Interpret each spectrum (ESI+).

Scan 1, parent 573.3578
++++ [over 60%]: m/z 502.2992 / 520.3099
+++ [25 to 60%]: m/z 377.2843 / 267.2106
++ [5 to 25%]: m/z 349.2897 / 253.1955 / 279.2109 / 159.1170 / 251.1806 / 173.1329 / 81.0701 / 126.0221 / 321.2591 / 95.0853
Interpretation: C29H53N2O7S+; most likely C29H49NO7S as [M+NH4]+. No structure assigned. Likely class: Steroids and steroid derivatives. Estimated probability 0.91. Eluted at 4.1 min.
Annotated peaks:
- 81.0701 C6H9+
- 95.0853 C7H11+
- 126.0221 C2H8NO3S+
- 159.1170 C12H15+
- 173.1329 C13H17+
- 251.1806 C19H23+
- 253.1955 C19H25+
- 267.2106 C20H27+
- 502.2992 C29H44NO4S+ (H9NO3 lost)
- 520.3099 C29H46NO5S+ (2 H2O + NH3 lost)

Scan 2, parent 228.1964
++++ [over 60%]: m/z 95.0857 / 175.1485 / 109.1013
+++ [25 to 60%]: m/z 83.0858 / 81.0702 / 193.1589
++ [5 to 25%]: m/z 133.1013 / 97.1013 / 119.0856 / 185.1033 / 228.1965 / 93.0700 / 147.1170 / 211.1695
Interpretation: The ion is C13H26NO2+. Likely class: Fatty Acyls. Estimated probability 1.00. Eluted at 4.2 min.
Annotated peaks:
- 81.0702 C6H9+
- 83.0858 C6H11+
- 93.0700 C7H9+
- 95.0857 C7H11+
- 97.1013 C7H13+
- 109.1013 C8H13+
- 119.0856 C9H11+
- 133.1013 C10H13+ (C3H13NO2 lost)
- 147.1170 C11H15+ (C2H11NO2 lost)
- 175.1485 C13H19+ (2 H2O + NH3 lost)
- 193.1589 C13H21O+ (H2O + NH3 lost)
- 211.1695 C13H23O2+ (NH3 lost)
- 228.1965 precursor

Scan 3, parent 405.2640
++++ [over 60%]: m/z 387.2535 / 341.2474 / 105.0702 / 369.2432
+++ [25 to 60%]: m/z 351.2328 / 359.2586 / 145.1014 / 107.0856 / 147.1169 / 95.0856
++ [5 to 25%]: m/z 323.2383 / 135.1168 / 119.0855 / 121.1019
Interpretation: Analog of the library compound (CC(CCC(=O)O)C1CCC2C3C(=O)C(O)C4CC(O)CCC4(C)C3CCC12C); mass difference -2.0157, -H2. Likely C24H36O5, observed as [M+H]+. Treat the relationship as a lead only. Eluted at 4.2 min.
Annotated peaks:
- 95.0856 C7H11+
- 105.0702 C8H9+
- 107.0856 C8H11+
- 119.0855 C9H11+
- 121.1019 C9H13+
- 135.1168 C10H15+
- 145.1014 C11H13+
- 147.1169 C11H15+
- 323.2383 C23H31O+ (CH6O4 lost)
- 341.2474 C23H33O2+ (CH2O2 + H2O lost)
- 351.2328 C24H31O2+ (3 H2O lost)
- 369.2432 C24H33O3+ (2 H2O lost)
- 387.2535 C24H35O4+ (H2O lost)

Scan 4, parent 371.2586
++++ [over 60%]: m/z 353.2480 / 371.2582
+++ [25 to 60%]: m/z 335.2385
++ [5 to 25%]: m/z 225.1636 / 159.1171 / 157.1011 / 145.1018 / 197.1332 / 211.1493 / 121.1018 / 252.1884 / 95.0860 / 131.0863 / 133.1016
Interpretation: The ion is C24H35O3+. Likely class: Steroids and steroid derivatives. Possibly formed in the source. Estimated probability 1.00. Eluted at 4.2 min.
Annotated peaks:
- 95.0860 C7H11+
- 121.1018 C9H13+
- 131.0863 C10H11+
- 133.1016 C10H13+
- 145.1018 C11H13+
- 157.1011 C12H13+
- 159.1171 C12H15+
- 197.1332 C15H17+
- 211.1493 C16H19+
- 225.1636 C17H21+
- 335.2385 C24H31O+ (2 H2O lost)
- 353.2480 C24H33O2+ (H2O lost)
- 371.2582 precursor

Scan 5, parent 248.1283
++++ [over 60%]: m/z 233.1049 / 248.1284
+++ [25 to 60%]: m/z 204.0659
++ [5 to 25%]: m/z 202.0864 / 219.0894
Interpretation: C14H18NO3+; most likely C14H17NO3 as [M+H]+. No structure assigned. Estimated probability 0.98. Eluted at 4.3 min.
Annotated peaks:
- 202.0864 C12H12NO2+ (C2H6O lost)
- 204.0659 C11H10NO3+ (C3H8 lost)
- 219.0894 C12H13NO3+•
- 233.1049 C13H15NO3+•
- 248.1284 precursor

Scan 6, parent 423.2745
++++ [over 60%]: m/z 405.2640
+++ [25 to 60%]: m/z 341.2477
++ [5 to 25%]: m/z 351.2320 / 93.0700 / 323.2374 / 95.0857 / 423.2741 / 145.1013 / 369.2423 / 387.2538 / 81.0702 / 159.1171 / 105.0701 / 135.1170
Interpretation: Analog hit: 12-Ketolithocholic acid | CC(CCC(=O)O)C1CCC2C3CCC4CC(O)CCC4(C)C3CC(=O)C12C | [M+H]+ | delta +31.9898 | +O2. That gives C24H38O6 ([M+H]+). The link is tentative. Eluted at 4.3 min.
Annotated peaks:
- 81.0702 C6H9+
- 93.0700 C7H9+
- 95.0857 C7H11+
- 105.0701 C8H9+
- 135.1170 C10H15+
- 145.1013 C11H13+
- 159.1171 C12H15+
- 341.2477 C23H33O2+ (CH6O4 lost)
- 351.2320 C24H31O2+ (H8O4 lost)
- 369.2423 C24H33O3+ (3 H2O lost)
- 387.2538 C24H35O4+ (2 H2O lost)
- 405.2640 C24H37O5+ (H2O lost)
- 423.2741 precursor

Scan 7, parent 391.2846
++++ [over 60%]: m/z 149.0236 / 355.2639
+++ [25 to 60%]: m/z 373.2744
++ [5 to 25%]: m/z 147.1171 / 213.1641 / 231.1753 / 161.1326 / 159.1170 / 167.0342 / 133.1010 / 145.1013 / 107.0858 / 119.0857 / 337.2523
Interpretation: The ion is C24H39O4+. Likely class: Steroids and steroid derivatives. Estimated probability 1.00. Eluted at 4.4 min.
Annotated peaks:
- 107.0858 C8H11+
- 119.0857 C9H11+
- 133.1010 C10H13+
- 145.1013 C11H13+
- 147.1171 C11H15+
- 149.0236 C8H5O3+
- 159.1170 C12H15+
- 161.1326 C12H17+
- 167.0342 C8H7O4+
- 213.1641 C16H21+
- 231.1753 C16H23O+
- 337.2523 C24H33O+ (3 H2O lost)
- 355.2639 C24H35O2+ (2 H2O lost)
- 373.2744 C24H37O3+ (H2O lost)

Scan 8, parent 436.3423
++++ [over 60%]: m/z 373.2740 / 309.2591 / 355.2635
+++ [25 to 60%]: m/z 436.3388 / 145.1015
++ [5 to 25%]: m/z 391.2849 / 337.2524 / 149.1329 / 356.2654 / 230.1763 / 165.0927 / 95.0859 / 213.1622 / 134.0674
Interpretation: C26H46NO4+; most likely C26H42O4 as [M+NH4]+. No structure assigned. Likely class: Steroids and steroid derivatives. Estimated probability 0.88. Eluted at 5.0 min.
Chance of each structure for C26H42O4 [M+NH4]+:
- CCOC(=O)CCC(C)C1CCC2C3CCC4CC(O)CCC4(C)C3CC(=O)C12C (in silico) (0.13)
- COC(=O)CCC(C)C1CCC2C3CCC4CC(OC)CCC4(C)C3CC(=O)C12C (0.06)
- none of these (0.81)
Annotated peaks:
- 95.0859 C7H11+
- 145.1015 C11H13+
- 149.1329 C11H17+
- 230.1763 C12H24NO3+
- 309.2591 C23H33+
- 337.2524 C24H33O+ (C2H13NO3 lost)
- 355.2635 C24H35O2+ (C2H11NO2 lost)
- 373.2740 C24H37O3+ (C2H9NO lost)
- 391.2849 C24H39O4+ (C2H7N lost)
- 436.3388 precursor

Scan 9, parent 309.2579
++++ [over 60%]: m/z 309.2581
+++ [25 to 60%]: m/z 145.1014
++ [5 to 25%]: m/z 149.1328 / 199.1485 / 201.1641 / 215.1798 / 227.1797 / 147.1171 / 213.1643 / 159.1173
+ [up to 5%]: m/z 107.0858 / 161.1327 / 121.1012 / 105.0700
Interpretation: The ion is C23H33+. Possibly formed in the source. Estimated probability 0.96. Possibly an in-source product of scan 8. Eluted at 5.0 min.
Annotated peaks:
- 105.0700 C8H9+
- 107.0858 C8H11+
- 121.1012 C9H13+
- 145.1014 C11H13+
- 147.1171 C11H15+
- 149.1328 C11H17+
- 159.1173 C12H15+
- 161.1327 C12H17+
- 199.1485 C15H19+
- 201.1641 C15H21+
- 213.1643 C16H21+ (C7H12 lost)
- 215.1798 C16H23+ (C7H10 lost)
- 227.1797 C17H23+ (C6H10 lost)
- 309.2581 precursor

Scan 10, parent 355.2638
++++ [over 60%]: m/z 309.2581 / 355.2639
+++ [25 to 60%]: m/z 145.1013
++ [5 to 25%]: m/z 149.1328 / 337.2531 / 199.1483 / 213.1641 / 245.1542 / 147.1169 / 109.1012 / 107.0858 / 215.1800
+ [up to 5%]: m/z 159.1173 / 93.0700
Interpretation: The ion is C24H35O2+. Likely class: Steroids and steroid derivatives. Possibly formed in the source. Estimated probability 1.00. Eluted at 5.1 min.
Annotated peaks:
- 93.0700 C7H9+
- 107.0858 C8H11+
- 109.1012 C8H13+
- 145.1013 C11H13+
- 147.1169 C11H15+
- 149.1328 C11H17+
- 159.1173 C12H15+
- 199.1483 C15H19+
- 213.1641 C16H21+
- 215.1800 C16H23+
- 245.1542 C16H21O2+
- 309.2581 C23H33+ (CH2O2 lost)
- 337.2531 C24H33O+ (H2O lost)
- 355.2639 precursor

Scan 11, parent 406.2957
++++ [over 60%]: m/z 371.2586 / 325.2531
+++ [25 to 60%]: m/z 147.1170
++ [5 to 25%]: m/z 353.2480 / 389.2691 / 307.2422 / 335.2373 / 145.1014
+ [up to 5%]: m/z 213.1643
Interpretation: The ion is C24H40NO4+. Likely class: Steroids and steroid derivatives. Estimated probability 1.00. Eluted at 5.2 min.
Annotated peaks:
- 145.1014 C11H13+
- 147.1170 C11H15+
- 213.1643 C16H21+
- 307.2422 C23H31+ (CH9NO4 lost)
- 325.2531 C23H33O+ (CH7NO3 lost)
- 335.2373 C24H31O+ (H9NO3 lost)
- 353.2480 C24H33O2+ (2 H2O + NH3 lost)
- 371.2586 C24H35O3+ (H2O + NH3 lost)
- 389.2691 C24H37O4+ (NH3 lost)

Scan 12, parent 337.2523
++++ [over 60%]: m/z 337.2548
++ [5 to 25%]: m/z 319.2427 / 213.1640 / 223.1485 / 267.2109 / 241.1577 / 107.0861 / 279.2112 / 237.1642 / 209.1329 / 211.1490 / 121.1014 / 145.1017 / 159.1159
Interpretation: Tentative composition C24H33O+. Estimated probability 0.62. Eluted at 5.6 min.
Annotated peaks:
- 107.0861 C8H11+
- 121.1014 C9H13+
- 145.1017 C11H13+
- 209.1329 C16H17+
- 211.1490 C16H19+
- 213.1640 C16H21+
- 223.1485 C17H19+
- 237.1642 C18H21+
- 267.2109 C20H27+ (C4H6O lost)
- 279.2112 C21H27+ (C3H6O lost)
- 319.2427 C24H31+ (H2O lost)
- 337.2548 precursor

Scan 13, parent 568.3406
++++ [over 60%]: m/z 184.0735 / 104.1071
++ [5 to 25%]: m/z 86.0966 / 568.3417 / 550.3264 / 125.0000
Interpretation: LPC 22:6, C30H50NO7P, [M+H]+; lysophosphatidylcholine by its class-specific fragments. Eluted at 5.6 min.
Annotated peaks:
- 86.0966 C5H12N+
- 104.1071 C5H14NO+
- 125.0000 C2H6O4P+
- 184.0735 C5H15NO4P+
- 568.3417 precursor

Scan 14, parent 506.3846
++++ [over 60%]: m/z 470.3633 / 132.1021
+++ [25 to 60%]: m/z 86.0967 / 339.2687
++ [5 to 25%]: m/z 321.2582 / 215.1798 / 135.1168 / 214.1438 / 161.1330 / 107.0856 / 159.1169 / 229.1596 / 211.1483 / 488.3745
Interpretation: C30H52NO5+; most likely C30H51NO5 as [M+H]+. No structure assigned. Likely class: Steroids and steroid derivatives. Estimated probability 0.99. Eluted at 5.7 min.
Chance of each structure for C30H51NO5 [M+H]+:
- leucinodeoxycholic acid, CC(C)CC(NC(=O)CCC(C)C1CCC2C3CCC4CC(O)CCC4(C)C3CC(O)C12C)C(=O)O (0.49)
- Ile-DCA, CCC(C)C(NC(=O)CCC(C)C1CCC2C3CCC4CC(O)CCC4(C)C3CC(O)C12C)C(=O)O (0.11)
- Leucine conjugated chenodeoxycholic acid, CC(C)CC(NC(=O)CCC(C)C1CCC2C3C(O)CC4CC(O)CCC4(C)C3CCC12C)C(=O)O (0.03)
- none of these (0.37)
Annotated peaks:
- 86.0967 C5H12N+
- 107.0856 C8H11+
- 132.1021 C6H14NO2+
- 135.1168 C10H15+
- 159.1169 C12H15+
- 161.1330 C12H17+
- 211.1483 C16H19+
- 214.1438 C11H20NO3+
- 215.1798 C16H23+
- 229.1596 C16H21O+
- 470.3633 C30H48NO3+ (2 H2O lost)
- 488.3745 C30H50NO4+ (H2O lost)

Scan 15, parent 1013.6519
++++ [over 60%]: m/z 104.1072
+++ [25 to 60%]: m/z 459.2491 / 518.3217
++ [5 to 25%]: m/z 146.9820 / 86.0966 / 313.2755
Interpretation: The ion is C48H100N2NaO14P2+. Likely class: Glycerophospholipids. Estimated probability 0.99. Eluted at 5.9 min.
Annotated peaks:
- 86.0966 C5H12N+
- 104.1072 C5H14NO+
- 146.9820 C2H5NaO4P+
- 518.3217 C24H50NNaO7P+

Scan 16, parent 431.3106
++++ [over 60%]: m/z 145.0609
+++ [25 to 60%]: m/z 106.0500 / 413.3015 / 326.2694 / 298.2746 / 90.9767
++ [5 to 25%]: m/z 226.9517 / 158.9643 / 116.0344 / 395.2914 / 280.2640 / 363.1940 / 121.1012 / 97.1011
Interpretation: C22H43N2O6+; most likely C22H42N2O6 as [M+H]+. No structure assigned. Likely class: Carboxylic acids and derivatives. Estimated probability 0.99. Eluted at 5.9 min.
Chance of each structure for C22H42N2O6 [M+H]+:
- N-3-hydroxy-13-methyl-hexadecanoyl glycyl-serine, CC(C)CCCCCCCCCCCC(O)CC(=O)NCC(=O)NC(CO)C(=O)O (0.30)
- CCCCCCCCCCCCCCC(O)CC(=O)NCC(=O)NC(CO)C(=O)O (in silico) (0.03)
- CCCC(C)CCCCCCCCCC(O)CC(=O)NCC(=O)NC(CO)C(=O)O (0.03)
- none of these (0.64)
Annotated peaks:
- 97.1011 C7H13+
- 106.0500 C3H8NO3+
- 116.0344 C4H6NO3+
- 121.1012 C9H13+
- 145.0609 C5H9N2O3+
- 280.2640 C18H34NO+
- 298.2746 C18H36NO2+
- 326.2694 C19H36NO3+
- 395.2914 C22H39N2O4+ (2 H2O lost)
- 413.3015 C22H41N2O5+ (H2O lost)

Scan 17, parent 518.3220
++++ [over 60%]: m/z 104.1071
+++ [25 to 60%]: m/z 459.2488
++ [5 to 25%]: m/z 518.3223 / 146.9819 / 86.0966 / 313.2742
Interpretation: LPC 16:0, C24H50NO7P, [M+Na]+ (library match). Compound class: lysophosphatidylcholine. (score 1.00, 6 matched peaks) May be an in-source fragment of scan 15. Eluted at 5.9 min.
Annotated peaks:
- 86.0966 C5H12N+
- 104.1071 C5H14NO+
- 146.9819 C2H5NaO4P+
- 313.2742 C19H37O3+
- 459.2488 C21H41NaO7P+ (C3H9N lost)
- 518.3223 precursor

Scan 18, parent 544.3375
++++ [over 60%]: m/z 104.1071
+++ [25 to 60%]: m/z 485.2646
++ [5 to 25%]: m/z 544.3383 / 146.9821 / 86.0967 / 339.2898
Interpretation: [M+Na]+ of LPC 18:1, C26H52NO7P; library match, given at the level the spectrum supports. Belongs to lysophosphatidylcholine. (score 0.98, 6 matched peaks). Eluted at 6.2 min.
Annotated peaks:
- 86.0967 C5H12N+
- 104.1071 C5H14NO+
- 146.9821 C2H5NaO4P+
- 339.2898 C21H39O3+
- 485.2646 C23H43NaO7P+ (C3H9N lost)
- 544.3383 precursor

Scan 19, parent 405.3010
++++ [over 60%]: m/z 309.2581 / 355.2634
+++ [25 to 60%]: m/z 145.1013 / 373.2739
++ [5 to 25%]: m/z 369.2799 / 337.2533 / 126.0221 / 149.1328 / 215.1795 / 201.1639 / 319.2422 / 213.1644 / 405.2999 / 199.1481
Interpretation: Putatively methyl (3alpha)-3-hydroxy-12-oxocholan-24-oate (C25H40O4, [M+H]+): COC(=O)CCC(C)C1CCC2C3CCC4CC(O)CCC4(C)C3CC(=O)C12C. Compound class: Steroids and steroid derivatives. Eluted at 6.3 min.
Annotated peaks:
- 145.1013 C11H13+
- 149.1328 C11H17+
- 199.1481 C15H19+
- 201.1639 C15H21+
- 213.1644 C16H21+
- 215.1795 C16H23+
- 309.2581 C23H33+ (C2H8O4 lost)
- 319.2422 C24H31+ (CH10O4 lost)
- 337.2533 C24H33O+ (CH8O3 lost)
- 355.2634 C24H35O2+ (CH6O2 lost)
- 369.2799 C25H37O2+ (2 H2O lost)
- 373.2739 C24H37O3+ (CH4O lost)
- 405.2999 precursor

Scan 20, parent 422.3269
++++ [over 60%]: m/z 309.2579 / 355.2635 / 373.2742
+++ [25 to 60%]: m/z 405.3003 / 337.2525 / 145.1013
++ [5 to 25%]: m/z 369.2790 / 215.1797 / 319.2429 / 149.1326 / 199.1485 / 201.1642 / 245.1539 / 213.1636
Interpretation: The ion is C25H44NO4+. Likely class: Steroids and steroid derivatives. Estimated probability 1.00. Eluted at 6.3 min.
Annotated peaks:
- 145.1013 C11H13+
- 149.1326 C11H17+
- 199.1485 C15H19+
- 201.1642 C15H21+
- 213.1636 C16H21+
- 215.1797 C16H23+
- 309.2579 C23H33+
- 319.2429 C24H31+
- 337.2525 C24H33O+ (CH11NO3 lost)
- 355.2635 C24H35O2+ (CH9NO2 lost)
- 369.2790 C25H37O2+ (2 H2O + NH3 lost)
- 373.2742 C24H37O3+ (CH7NO lost)
- 405.3003 C25H41O4+ (NH3 lost)

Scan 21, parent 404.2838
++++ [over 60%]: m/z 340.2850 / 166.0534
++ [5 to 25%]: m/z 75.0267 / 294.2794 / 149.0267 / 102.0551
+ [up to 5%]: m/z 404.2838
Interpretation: C21H42NO4S+; most likely C21H41NO4S as [M+H]+. No structure assigned. Likely class: Carboxylic acids and derivatives. Estimated probability 0.99. Eluted at 6.5 min.
Chance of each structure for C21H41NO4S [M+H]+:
- 2-(hexadecanoylamino)-4-methylsulfinylbutanoic acid, CCCCCCCCCCCCCCCC(=O)NC(CCS(C)=O)C(=O)O (in silico) (0.14)
- none of these (0.86)
Annotated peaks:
- 75.0267 C3H7S+
- 102.0551 C4H8NO2+
- 149.0267 C5H9O3S+
- 166.0534 C5H12NO3S+
- 294.2794 C19H36NO+
- 340.2850 C20H38NO3+ (CH4OS lost)
- 404.2838 precursor

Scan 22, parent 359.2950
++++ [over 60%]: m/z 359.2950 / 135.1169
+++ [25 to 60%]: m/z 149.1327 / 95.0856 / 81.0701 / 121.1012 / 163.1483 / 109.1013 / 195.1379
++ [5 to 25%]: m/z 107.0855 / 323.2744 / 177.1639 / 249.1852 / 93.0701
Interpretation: Level 2: Lithocholic acid | C24H40O3 | [M+H-H2O]+ | CC(CCC(=O)O)C1CCC2C3CCC4CC(O)CCC4(C)C3CCC12C. (Steroids and steroid derivatives). Eluted at 6.7 min.
Annotated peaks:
- 81.0701 C6H9+
- 93.0701 C7H9+
- 95.0856 C7H11+
- 107.0855 C8H11+
- 109.1013 C8H13+
- 121.1012 C9H13+
- 135.1169 C10H15+
- 149.1327 C11H17+
- 163.1483 C12H19+
- 177.1639 C13H21+
- 195.1379 C12H19O2+
- 249.1852 C16H25O2+
- 323.2744 C24H35+ (2 H2O lost)
- 359.2950 precursor

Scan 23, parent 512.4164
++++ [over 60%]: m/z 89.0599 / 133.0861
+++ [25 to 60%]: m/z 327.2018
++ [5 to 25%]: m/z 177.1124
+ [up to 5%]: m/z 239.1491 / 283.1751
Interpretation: C26H58NO8+; most likely C26H54O8 as [M+NH4]+. No structure assigned. Likely class: Organooxygen compounds. Estimated probability 0.96. Eluted at 6.7 min.
Chance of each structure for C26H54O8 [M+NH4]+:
- Dodecylheptaglycol, CCCCCCCCCCCCOCCOCCOCCOCCOCCOCCOCCO (0.30)
- CCCCCCCCCCC(C)OCCOCCOCCOCCOCCOCCOCCO (in silico) (0.05)
- none of these (0.65)
Annotated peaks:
- 89.0599 C4H9O2+
- 133.0861 C6H13O3+
- 177.1124 C8H17O4+
- 239.1491 C10H23O6+
- 283.1751 C12H27O7+
- 327.2018 C14H31O8+

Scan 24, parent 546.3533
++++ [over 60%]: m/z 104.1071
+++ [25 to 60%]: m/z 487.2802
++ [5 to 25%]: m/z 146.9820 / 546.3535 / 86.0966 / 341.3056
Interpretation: Lipid LPC 18:0 (C26H54NO7P, [M+Na]+), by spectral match. The spectrum gives chain length, not branching or attachment site. Compound class: lysophosphatidylcholine. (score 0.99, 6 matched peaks). Eluted at 6.8 min.
Annotated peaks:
- 86.0966 C5H12N+
- 104.1071 C5H14NO+
- 146.9820 C2H5NaO4P+
- 341.3056 C21H41O3+
- 487.2802 C23H45NaO7P+ (C3H9N lost)
- 546.3535 precursor

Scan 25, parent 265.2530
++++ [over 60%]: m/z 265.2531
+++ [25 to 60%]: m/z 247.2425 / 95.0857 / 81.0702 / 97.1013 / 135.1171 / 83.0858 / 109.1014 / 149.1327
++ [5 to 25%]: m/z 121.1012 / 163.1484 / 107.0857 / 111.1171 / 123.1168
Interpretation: The ion is C18H33O+. Likely class: Fatty Acyls. Estimated probability 1.00. Eluted at 6.8 min.
Annotated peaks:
- 81.0702 C6H9+
- 83.0858 C6H11+
- 95.0857 C7H11+
- 97.1013 C7H13+
- 107.0857 C8H11+
- 109.1014 C8H13+
- 111.1171 C8H15+
- 121.1012 C9H13+
- 123.1168 C9H15+
- 135.1171 C10H15+
- 149.1327 C11H17+
- 163.1484 C12H19+
- 247.2425 C18H31+ (H2O lost)
- 265.2531 precursor

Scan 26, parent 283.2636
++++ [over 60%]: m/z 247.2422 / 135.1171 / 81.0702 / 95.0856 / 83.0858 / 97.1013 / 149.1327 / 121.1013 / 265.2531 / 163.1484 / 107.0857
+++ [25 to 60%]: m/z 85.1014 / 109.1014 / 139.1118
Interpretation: The ion is C18H35O2+. Estimated probability 1.00. Eluted at 6.9 min.
Annotated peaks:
- 81.0702 C6H9+
- 83.0858 C6H11+
- 85.1014 C6H13+
- 95.0856 C7H11+
- 97.1013 C7H13+
- 107.0857 C8H11+
- 109.1014 C8H13+
- 121.1013 C9H13+
- 135.1171 C10H15+
- 139.1118 C9H15O+
- 149.1327 C11H17+
- 247.2422 C18H31+ (2 H2O lost)
- 265.2531 C18H33O+ (H2O lost)

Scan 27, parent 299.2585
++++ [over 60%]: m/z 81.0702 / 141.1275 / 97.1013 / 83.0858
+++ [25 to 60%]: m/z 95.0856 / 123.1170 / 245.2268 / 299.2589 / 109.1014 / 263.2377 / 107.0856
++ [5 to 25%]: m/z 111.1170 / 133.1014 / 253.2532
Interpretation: The ion is C18H35O3+. Estimated probability 1.00. Eluted at 7.0 min.
Annotated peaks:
- 81.0702 C6H9+
- 83.0858 C6H11+
- 95.0856 C7H11+
- 97.1013 C7H13+
- 107.0856 C8H11+
- 109.1014 C8H13+
- 111.1170 C8H15+
- 123.1170 C9H15+
- 133.1014 C10H13+
- 141.1275 C9H17O+
- 245.2268 C18H29+ (3 H2O lost)
- 253.2532 C17H33O+ (CH2O2 lost)
- 263.2377 C18H31O+ (2 H2O lost)
- 299.2589 precursor

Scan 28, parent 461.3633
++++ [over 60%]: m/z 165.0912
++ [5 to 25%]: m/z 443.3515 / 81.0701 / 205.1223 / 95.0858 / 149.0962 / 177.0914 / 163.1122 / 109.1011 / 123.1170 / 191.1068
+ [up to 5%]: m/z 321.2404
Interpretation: The ion is C29H49O4+. Likely class: Prenol lipids. Estimated probability 1.00. Eluted at 7.1 min.
Annotated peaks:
- 81.0701 C6H9+
- 95.0858 C7H11+
- 109.1011 C8H13+
- 123.1170 C9H15+
- 149.0962 C10H13O+
- 163.1122 C11H15O+
- 165.0912 C10H13O2+
- 177.0914 C11H13O2+
- 191.1068 C12H15O2+
- 205.1223 C13H17O2+
- 443.3515 C29H47O3+ (H2O lost)

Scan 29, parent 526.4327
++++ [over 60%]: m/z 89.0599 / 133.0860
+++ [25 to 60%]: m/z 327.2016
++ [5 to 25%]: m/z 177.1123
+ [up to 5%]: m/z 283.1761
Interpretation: C27H60NO8+; most likely C27H56O8 as [M+NH4]+. No structure assigned. Likely class: Organooxygen compounds. Estimated probability 0.99. Eluted at 7.1 min.
Chance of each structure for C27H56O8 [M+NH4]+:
- CCCCCCCCCCCCCOCCOCCOCCOCCOCCOCCOCCO (0.19)
- CCCCCCCCCCCC(C)OCCOCCOCCOCCOCCOCCOCCO (in silico) (0.10)
- none of these (0.71)
Annotated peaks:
- 283.1761 C12H27O7+
- 327.2016 C14H31O8+

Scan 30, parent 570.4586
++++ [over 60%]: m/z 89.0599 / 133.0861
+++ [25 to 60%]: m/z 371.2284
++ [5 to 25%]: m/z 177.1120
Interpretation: C29H64NO9+; most likely C29H60O9 as [M+NH4]+. No structure assigned. Likely class: Organooxygen compounds. Estimated probability 0.96. Eluted at 7.1 min.
Chance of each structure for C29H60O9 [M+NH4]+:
- CCCCCCCCCCCC(C)OCCOCCOCCOCCOCCOCCOCCOCCO (0.26)
- CCCCCCCCCCCCCOCCOCCOCCOCCOCCOCCOCCOCCO (0.14)
- CCCCCCCCCCC(CC)OCCOCCOCCOCCOCCOCCOCCOCCO (in silico) (0.04)
- CCCCCCC(CCCCCC)OCCOCCOCCOCCOCCOCCOCCOCCO (in silico) (0.03)
- none of these (0.53)
Annotated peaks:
- 89.0599 C4H9O2+
- 133.0861 C6H13O3+
- 177.1120 C8H17O4+
- 371.2284 C16H35O9+

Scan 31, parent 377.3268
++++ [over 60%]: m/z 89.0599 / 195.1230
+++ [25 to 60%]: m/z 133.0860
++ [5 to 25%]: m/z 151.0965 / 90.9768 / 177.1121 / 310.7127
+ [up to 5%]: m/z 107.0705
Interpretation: C21H45O5+; most likely C21H44O5 as [M+H]+. No structure assigned. Likely class: Organooxygen compounds. Estimated probability 0.98. Eluted at 7.2 min.
Chance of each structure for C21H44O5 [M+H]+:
- 2-[2-[2-(2-tridecoxyethoxy)ethoxy]ethoxy]ethanol, CCCCCCCCCCCCCOCCOCCOCCOCCO (0.46)
- 2-[2-[2-[2-(11-methyldodecoxy)ethoxy]ethoxy]ethoxy]ethanol, CC(C)CCCCCCCCCCOCCOCCOCCOCCO (0.03)
- none of these (0.51)
Annotated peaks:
- 107.0705 C4H11O3+
- 151.0965 C6H15O4+
- 195.1230 C8H19O5+

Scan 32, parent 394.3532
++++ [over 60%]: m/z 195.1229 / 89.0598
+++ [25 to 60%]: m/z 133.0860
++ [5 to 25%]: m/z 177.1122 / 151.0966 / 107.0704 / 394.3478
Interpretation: C21H48NO5+; most likely C21H44O5 as [M+NH4]+. No structure assigned. Likely class: Organooxygen compounds. Estimated probability 0.98. Eluted at 7.2 min.
Chance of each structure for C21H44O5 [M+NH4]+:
- 2-[2-[2-(2-tridecoxyethoxy)ethoxy]ethoxy]ethanol, CCCCCCCCCCCCCOCCOCCOCCOCCO (0.13)
- 2-[2-[2-(2-tridecan-7-yloxyethoxy)ethoxy]ethoxy]ethanol, CCCCCCC(CCCCCC)OCCOCCOCCOCCO (0.06)
- CCCCCCCCCCCC(C)OCCOCCOCCOCCO (in silico) (0.04)
- none of these (0.77)
Annotated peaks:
- 107.0704 C4H11O3+
- 151.0966 C6H15O4+
- 195.1229 C8H19O5+

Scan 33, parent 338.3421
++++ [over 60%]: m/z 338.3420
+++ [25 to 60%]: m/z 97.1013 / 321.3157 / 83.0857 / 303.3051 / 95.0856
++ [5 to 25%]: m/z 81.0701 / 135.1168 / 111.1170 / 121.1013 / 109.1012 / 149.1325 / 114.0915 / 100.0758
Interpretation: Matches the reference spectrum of FA 22:1 amide: C22H43NO, ion [M+H]+. Double-bond position and branching are not determined. Class: fatty acid amide. Eluted at 7.3 min.
Annotated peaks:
- 81.0701 C6H9+
- 83.0857 C6H11+
- 95.0856 C7H11+
- 97.1013 C7H13+
- 100.0758 C5H10NO+
- 109.1012 C8H13+
- 111.1170 C8H15+
- 114.0915 C6H12NO+
- 121.1013 C9H13+
- 135.1168 C10H15+
- 149.1325 C11H17+
- 303.3051 C22H39+ (H2O + NH3 lost)
- 321.3157 C22H41O+ (NH3 lost)
- 338.3420 precursor

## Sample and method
Species: Mus musculus
Mass spectrometer: Q Exactive
Material: feces
Dataset: IHCair BSH mouse fecal QE
Tags: mouse, fecal, hypoxia, bile salt hydrolase, bile
Accession: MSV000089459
